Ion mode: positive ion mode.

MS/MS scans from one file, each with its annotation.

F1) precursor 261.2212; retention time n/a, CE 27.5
67.055|2981 [C5H7+]
79.055|4260 [C6H7+]
81.071|3589 [C6H9+]
91.055|2090 [C7H7+]
93.070|5630 [C7H9+]
95.086|2600 [C7H11+]
105.070|1440 [C8H9+]
107.086|3999 [C8H11+]
121.101|3440 [C9H13+]
135.117|2720 [C10H15+]
149.133|2061 [C11H17+]
163.148|1550 [C12H19+ loss of C6H10O]
243.211|2529 [C18H27+ loss of H2O]
261.221|10000 [precursor]
Call: The ion is C18H29O+.

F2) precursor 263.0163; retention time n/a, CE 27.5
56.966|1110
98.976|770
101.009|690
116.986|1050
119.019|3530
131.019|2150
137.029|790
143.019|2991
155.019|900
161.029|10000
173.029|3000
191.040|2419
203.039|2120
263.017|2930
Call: No annotation.

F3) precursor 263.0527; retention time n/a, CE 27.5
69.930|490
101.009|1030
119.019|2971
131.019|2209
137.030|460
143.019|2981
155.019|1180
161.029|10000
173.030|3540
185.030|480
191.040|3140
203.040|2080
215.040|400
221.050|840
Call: Not annotated.

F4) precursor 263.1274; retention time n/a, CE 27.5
83.050|1970 [C5H7O+]
105.070|2190 [C8H9+]
107.086|1730 [C8H11+]
113.024|3960 [C5H5O3+]
135.080|2549 [C9H11O+]
151.112|2340 [C10H15O+]
161.060|2410 [C10H9O2+]
175.112|2290 [C12H15O+ loss of C3H4O3]
199.112|3420 [C14H15O+ loss of CH2O2 + H2O]
203.106|2739 [C13H15O2+ loss of C2H4O2]
217.122|3669 [C14H17O2+ loss of CH2O2]
227.106|3850 [C15H15O2+ loss of 2 H2O]
245.117|10000 [C15H17O3+ loss of H2O]
263.127|9678 [precursor]
Call: C15H19O4+; most likely C15H18O4 as [M+H]+. No structure assigned. Likely class: Prenol lipids.

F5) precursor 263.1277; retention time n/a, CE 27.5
83.050|1990 [C5H7O+]
105.070|2849 [C8H9+]
107.086|1899 [C8H11+]
113.024|3059 [C5H5O3+]
135.080|2390 [C9H11O+]
151.111|1899 [C10H15O+]
161.059|2120 [C10H9O2+]
175.112|2080 [C12H15O+ loss of C3H4O3]
199.112|2661 [C14H15O+ loss of CH2O2 + H2O]
203.107|3059 [C13H15O2+ loss of C2H4O2]
217.122|3640 [C14H17O2+ loss of CH2O2]
227.107|3889 [C15H15O2+ loss of 2 H2O]
245.117|10000 [C15H17O3+ loss of H2O]
263.128|9170 [precursor]
Call: C15H19O4+; most likely C15H18O4 as [M+H]+. No structure assigned. Likely class: Prenol lipids.
Structure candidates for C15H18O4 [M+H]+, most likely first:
CC1C(=O)OC2C3=C(CO)C(=O)C=CC3(C)CCC12, p=6%
CC(C#CC1(O)C(C)=CC(=O)CC1(C)C)=CC(=O)O, p=4%
other, p=90%

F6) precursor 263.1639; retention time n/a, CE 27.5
55.055|3511 [C4H7+]
81.070|4270 [C6H9+]
83.086|10000 [C6H11+]
91.055|1851 [C7H7+]
93.070|3411 [C7H9+]
95.086|1630 [C7H11+]
107.086|4121 [C8H11+]
109.065|7778 [C7H9O+]
111.081|1490 [C7H11O+]
137.059|2240 [C8H9O2+]
139.112|1780 [C9H15O+]
181.122|1530 [C11H17O2+ loss of C5H6O]
221.153|2130 [C14H21O2+ loss of C2H2O]
263.163|1920 [precursor]
Call: The ion is C16H23O3+.

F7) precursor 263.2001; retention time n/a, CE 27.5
55.055|1710 [C4H7+]
67.055|2749 [C5H7+]
79.055|6470 [C6H7+]
81.070|3440 [C6H9+]
91.055|3059 [C7H7+]
93.070|8540 [C7H9+]
95.086|3059 [C7H11+]
105.070|2390 [C8H9+]
107.086|6802 [C8H11+]
119.086|1970 [C9H11+]
121.101|6938 [C9H13+]
133.101|1700 [C10H13+]
135.117|3450 [C10H15+]
263.201|10000 [precursor]
Call: The ion is C17H27O2+.

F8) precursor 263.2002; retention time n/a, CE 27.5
55.055|2111 [C4H7+]
67.055|3040 [C5H7+]
79.055|8101 [C6H7+]
81.070|4180 [C6H9+]
91.055|2600 [C7H7+]
93.070|10000 [C7H9+]
95.086|3340 [C7H11+]
105.070|2020 [C8H9+]
107.086|6802 [C8H11+]
109.101|1479 [C8H13+]
119.086|1500 [C9H11+]
121.101|6660 [C9H13+]
135.117|3750 [C10H15+]
263.201|7251 [precursor]
Call: The ion is C17H27O2+.

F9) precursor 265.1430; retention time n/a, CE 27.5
91.055|6118 [C7H7+]
95.050|5190 [C6H7O+]
105.070|7920 [C8H9+]
119.086|10000 [C9H11+]
131.086|5181 [C10H11+]
135.080|8711 [C9H11O+]
147.080|5391 [C10H11O+]
159.117|5649 [C12H15+]
161.096|5190 [C11H13O+]
175.075|7480 [C11H11O2+ loss of C4H10O2]
187.112|5859 [C13H15O+ loss of C2H6O3]
203.106|6079 [C13H15O2+ loss of C2H6O2]
247.132|6992 [C15H19O3+ loss of H2O]
265.144|9512 [precursor]
Call: Precursor ion composition C15H21O4+; no structure assigned.

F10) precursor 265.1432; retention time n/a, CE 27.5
91.055|4751 [C7H7+]
95.050|4819 [C6H7O+]
105.070|6948 [C8H9+]
119.086|7920 [C9H11+]
121.065|4441 [C8H9O+]
131.085|4490 [C10H11+]
135.080|8042 [C9H11O+]
147.080|4719 [C10H11O+]
159.080|4460 [C11H11O+]
175.075|6880 [C11H11O2+ loss of C4H10O2]
187.111|5029 [C13H15O+ loss of C2H6O3]
203.107|6060 [C13H15O2+ loss of C2H6O2]
247.133|7412 [C15H19O3+ loss of H2O]
265.143|10000 [precursor]
Call: The ion is C15H21O4+.

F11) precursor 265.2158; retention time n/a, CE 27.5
55.055|1060 [C4H7+]
67.055|10000 [C5H7+]
69.071|990 [C5H9+]
79.055|1240 [C6H7+]
81.070|9692 [C6H9+]
93.070|1150 [C7H9+]
95.086|8682 [C7H11+]
107.086|970 [C8H11+]
109.101|6909 [C8H13+]
121.101|670 [C9H13+]
123.117|2820 [C9H15+]
137.132|710 [C10H17+]
247.206|540 [C17H27O+ loss of H2O]
265.216|6870 [precursor]
Call: The ion is C17H29O2+.

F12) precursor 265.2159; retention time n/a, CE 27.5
55.055|1060 [C4H7+]
67.055|9980 [C5H7+]
69.071|1160 [C5H9+]
79.055|1230 [C6H7+]
81.070|10000 [C6H9+]
93.070|1350 [C7H9+]
95.086|8682 [C7H11+]
107.086|1050 [C8H11+]
109.101|6948 [C8H13+]
121.101|720 [C9H13+]
123.117|3430 [C9H15+]
131.086|680 [C10H11+]
137.133|820 [C10H17+]
265.216|7490 [precursor]
Call: The ion is C17H29O2+. Likely class: Fatty Acyls.

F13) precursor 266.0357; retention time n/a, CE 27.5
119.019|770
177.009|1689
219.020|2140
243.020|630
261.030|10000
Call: Not annotated.

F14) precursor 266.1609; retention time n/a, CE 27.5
81.071|490 [C6H9+]
136.062|10000 [C5H6N5+]
185.132|350
231.138|760
234.135|2080 [C11H16N5O+ loss of CH4O]
266.161|5669 [precursor]
Call: C12H20N5O2+; most likely C12H19N5O2 as [M+H]+. No structure assigned. Likely class: Imidazopyrimidines.

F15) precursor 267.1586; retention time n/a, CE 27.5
57.034|1890 [C3H5O+]
67.055|1270 [C5H7+]
79.055|1140 [C6H7+]
81.034|10000 [C5H5O+]
81.070|1650 [C6H9+]
83.086|1620 [C6H11+]
91.055|2040 [C7H7+]
93.070|1000 [C7H9+]
95.050|2209 [C6H7O+]
105.070|1810 [C8H9+]
119.086|1331 [C9H11+]
175.112|1100 [C12H15O+ loss of C3H8O3]
193.122|2130 [C12H17O2+ loss of C3H6O2]
267.159|7241 [precursor]
Call: The ion is C15H23O4+.

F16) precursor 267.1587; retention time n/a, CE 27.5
57.034|2080 [C3H5O+]
67.055|1450 [C5H7+]
79.055|1810 [C6H7+]
81.034|10000 [C5H5O+]
81.070|2180 [C6H9+]
83.086|1570 [C6H11+]
91.055|2120 [C7H7+]
93.070|1470 [C7H9+]
95.050|2230 [C6H7O+]
105.070|2111 [C8H9+]
119.086|1560 [C9H11+]
147.117|1281 [C11H15+]
193.122|2100 [C12H17O2+ loss of C3H6O2]
267.159|6812 [precursor]
Call: The ion is C15H23O4+.

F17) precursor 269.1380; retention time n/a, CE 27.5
67.055|5151 [C5H7+]
79.055|6128 [C6H7+]
81.070|9561 [C6H9+]
93.070|9292 [C7H9+]
95.086|5991 [C7H11+]
105.070|7871 [C8H9+]
107.086|5430 [C8H11+]
145.101|8789 [C11H13+]
159.117|4951
163.112|10000 [C11H15O+]
173.096|5039 [C12H13O+ loss of C2H8O4]
187.112|5688 [C13H15O+ loss of CH6O4]
215.107|7402 [C14H15O2+ loss of 3 H2O]
233.117|5190 [C14H17O3+ loss of 2 H2O]
Call: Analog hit: Dihydroartemisinin | CC1CCC2C(C)C(O)OC3OC4(C)CCC1C32OO4 | [M+H-H2O]+ | delta +1.9793 | +O -CH2. Ion formula C14H21O5+. Treat the relationship as a lead only.

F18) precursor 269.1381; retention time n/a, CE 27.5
67.055|4009 [C5H7+]
79.055|4360 [C6H7+]
81.070|6401 [C6H9+]
93.070|6362 [C7H9+]
95.086|4280 [C7H11+]
105.070|5391 [C8H9+]
107.086|5000 [C8H11+]
121.065|4031 [C8H9O+]
145.101|7261 [C11H13+]
163.112|10000 [C11H15O+]
173.096|5371 [C12H13O+ loss of C2H8O4]
187.112|5400 [C13H15O+ loss of CH6O4]
215.107|5361 [C14H15O2+ loss of 3 H2O]
233.117|4121 [C14H17O3+ loss of 2 H2O]
Call: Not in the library, but it fragments like Verrucarol (CC1=CC2OC3CC(O)C(C)(C2(CO)CC1)C31CO1) offset by +1.9793 = +O -CH2. So [M+H]+ of C14H20O5. Treat the relationship as a lead only.

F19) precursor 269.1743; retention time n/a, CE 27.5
57.034|4099 [C3H5O+]
67.055|7119 [C5H7+]
69.071|3850 [C5H9+]
79.055|4490 [C6H7+]
81.071|10000 [C6H9+]
83.086|1860 [C6H11+]
91.055|2080 [C7H7+]
93.070|7622 [C7H9+]
95.086|3030 [C7H11+]
107.086|4209 [C8H11+]
121.101|2820 [C9H13+]
149.132|6572 [C11H17+]
159.117|2571 [C12H15+]
269.175|6538 [precursor]
Call: The ion is C15H25O4+.

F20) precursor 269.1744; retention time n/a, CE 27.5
55.055|1949 [C4H7+]
57.034|3621 [C3H5O+]
67.055|7271 [C5H7+]
69.071|3220 [C5H9+]
79.055|4290 [C6H7+]
81.070|10000 [C6H9+]
91.055|2020 [C7H7+]
93.070|7119 [C7H9+]
95.086|2729 [C7H11+]
107.086|3530 [C8H11+]
121.101|2400 [C9H13+]
149.132|6182 [C11H17+]
159.117|2180 [C12H15+]
269.174|7358 [precursor]
Call: The ion is C15H25O4+.

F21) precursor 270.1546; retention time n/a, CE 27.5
56.966|420
69.034|560 [C4H5O+]
69.070|360
73.066|10000 [C4H9O+]
85.029|2020 [C4H5O2+]
87.044|340
91.076|1370 [C4H11O2+]
97.029|520 [C5H5O2+]
127.039|420 [C6H7O3+]
145.049|360
217.034|450
Call: C10H24NO7+; most likely C10H20O7 as [M+NH4]+. No structure assigned.

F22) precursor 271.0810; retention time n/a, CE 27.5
53.039|1020
69.034|2061 [C4H5O+]
71.050|560
73.029|1080
81.034|3469 [C5H5O+]
85.029|1260 [C4H5O2+]
97.029|1240 [C5H5O2+]
99.044|3240 [C5H7O2+]
103.039|700
109.029|10000 [C6H5O2+]
127.039|5518 [C6H7O3+]
145.050|410 [C6H9O4+]
165.070|530
Call: Level 3: related to the [M+H]+ ion of 4,6-O-Benzylidene-D-glucopyranose, OC1OC2COC(c3ccccc3)OC2C(O)C1O, with +O -CH2 (+1.9793 Da). That gives C12H14O7 ([M+H]+). The link is tentative.

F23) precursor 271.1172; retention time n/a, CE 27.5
55.055|3379 [C4H7+]
83.050|10000 [C5H7O+]
111.044|2350 [C6H7O2+]
211.096|930 [C11H15O4+ loss of C2H4O2]
Call: The ion is C13H19O6+.

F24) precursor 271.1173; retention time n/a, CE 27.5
55.055|3340 [C4H7+]
83.050|10000 [C5H7O+]
111.044|2571 [C6H7O2+]
211.096|890 [C11H15O4+ loss of C2H4O2]
Call: The ion is C13H19O6+.

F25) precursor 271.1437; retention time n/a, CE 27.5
83.050|990 [C5H7O+]
108.081|800 [C7H10N+]
197.083|640 [C13H11NO+•]
198.128|680 [C14H16N+ loss of C2H3NO2]
199.086|640 [C12H11N2O+ loss of C4H8O]
211.099|1300 [C14H13NO+•]
213.102|1150 [C13H13N2O+ loss of C3H6O]
226.122|2581 [C15H16NO+ loss of CH3NO]
227.117|1670 [C14H15N2O+ loss of C2H4O]
228.125|2300 [C14H16N2O+•]
243.149|2070 [C15H19N2O+ loss of CO]
255.113|2240 [C15H15N2O2+ loss of CH4]
256.120|2959 [C15H16N2O2+•]
271.144|10000 [precursor]
Call: C16H19N2O2+; most likely C16H18N2O2 as [M+H]+. No structure assigned.

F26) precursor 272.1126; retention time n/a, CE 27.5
56.966|440
65.039|410 [C5H5+]
69.034|440 [C4H5O+]
85.029|1100 [C4H5O2+]
92.050|5591 [C6H6N+]
93.058|490
94.066|940 [C6H8N+]
97.029|360
110.060|10000 [C6H8NO+]
272.113|2710 [precursor]
Call: C12H18NO6+; most likely C12H17NO6 as [M+H]+. No structure assigned.

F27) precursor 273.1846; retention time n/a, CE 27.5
95.050|2469 [C6H7O+]
105.070|1851 [C8H9+]
109.065|3140 [C7H9O+]
119.086|2410 [C9H11+]
123.081|2350 [C8H11O+]
131.086|1960 [C10H11+]
145.101|3689 [C11H13+]
157.101|2520 [C12H13+]
171.117|2440 [C13H15+]
173.133|2260 [C13H17+]
189.127|1750 [C13H17O+ loss of C5H8O]
215.143|3511 [C15H19O+ loss of C3H6O]
255.174|3379 [C18H23O+ loss of H2O]
273.185|10000 [precursor]
Call: The ion is C18H25O2+.

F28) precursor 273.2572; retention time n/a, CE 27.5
69.071|3450 [C5H9+]
81.070|6709 [C6H9+]
93.070|3330 [C7H9+]
95.086|6421 [C7H11+]
107.086|5249 [C8H11+]
109.101|5391 [C8H13+]
121.101|4250 [C9H13+]
123.117|4341 [C9H15+]
135.117|2971 [C10H15+]
149.132|5010 [C11H17+]
161.132|2871 [C12H17+]
163.148|2739 [C12H19+]
217.195|3010 [C16H25+ loss of C4H8]
273.257|10000 [precursor]
Call: The ion is C20H33+.

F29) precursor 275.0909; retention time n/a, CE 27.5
107.049|10000 [C7H7O+ hydroxybenzyl]
169.049|1140 [C8H9O4+]
275.091|310 [precursor]
Call: C15H14O5, seen as [M+H]+; assigned to phloretin, O=C(CCc1ccc(O)cc1)c1c(O)cc(O)cc1O. Likely class: Linear 1,3-diarylpropanoids.
Structure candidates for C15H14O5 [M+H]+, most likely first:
phloretin, O=C(CCc1ccc(O)cc1)c1c(O)cc(O)cc1O, p=93%
other, p=7%

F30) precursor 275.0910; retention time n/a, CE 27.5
107.049|10000 [C7H7O+ hydroxybenzyl]
127.039|380 [C6H7O3+]
151.039|370 [C8H7O3+]
169.049|1670 [C8H9O4+]
275.091|340 [precursor]
Call: Level 2: phloretin | C15H14O5 | [M+H]+ | c1(C(=O)CCc2ccc(O)cc2)c(O)cc(O)cc1O A positional isomer or stereoisomer could give the same spectrum. Compound class: Phenylpropanoids and polyketides > Linear 1,3-diarylpropanoids.

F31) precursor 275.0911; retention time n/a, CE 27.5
123.044|10000 [C7H7O2+]
153.055|860 [C8H9O3+]
165.055|660 [C9H9O3+]
Call: C15H15O5+; most likely C15H14O5 as [M+H]+. No structure assigned.
Structure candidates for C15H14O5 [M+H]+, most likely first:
Fisetinidol, Oc1ccc2c(c1)OC(c1ccc(O)c(O)c1)C(O)C2, p=26%
2-(3,4-dihydroxyphenyl)-3,4-dihydro-2H-chromene-3,5-diol, Oc1ccc(C2Oc3cccc(O)c3CC2O)cc1O, p=13%
O=C(CCc1ccc(O)c(O)c1)c1ccc(O)cc1O, p=4%
1,3-bis(2,4-dihydroxyphenyl)propan-1-one, O=C(CCc1ccc(O)cc1O)c1ccc(O)cc1O, p=4%
other, p=53%

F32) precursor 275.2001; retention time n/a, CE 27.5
55.055|950 [C4H7+]
67.055|1240 [C5H7+]
79.055|1350 [C6H7+]
81.070|1340 [C6H9+]
91.055|2510 [C7H7+]
93.070|1570 [C7H9+]
105.070|3821 [C8H9+]
107.086|1090 [C8H11+]
119.086|2400 [C9H11+]
131.086|1120 [C10H11+]
133.101|2350 [C10H13+]
145.101|1240 [C11H13+]
147.117|1740 [C11H15+]
275.200|10000 [precursor]
Call: The ion is C18H27O2+. Likely class: Fatty Acyls.

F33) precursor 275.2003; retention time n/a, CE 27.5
55.055|1270 [C4H7+]
67.055|1350 [C5H7+]
79.055|1390 [C6H7+]
81.071|1541 [C6H9+]
91.055|3440 [C7H7+]
93.070|1379 [C7H9+]
105.070|5542 [C8H9+]
107.086|1100 [C8H11+]
119.086|3120 [C9H11+]
131.086|1160 [C10H11+]
133.101|3640 [C10H13+]
145.101|1250 [C11H13+]
147.117|1790 [C11H15+]
275.200|10000 [precursor]
Call: The ion is C18H27O2+. Likely class: Fatty Acyls.
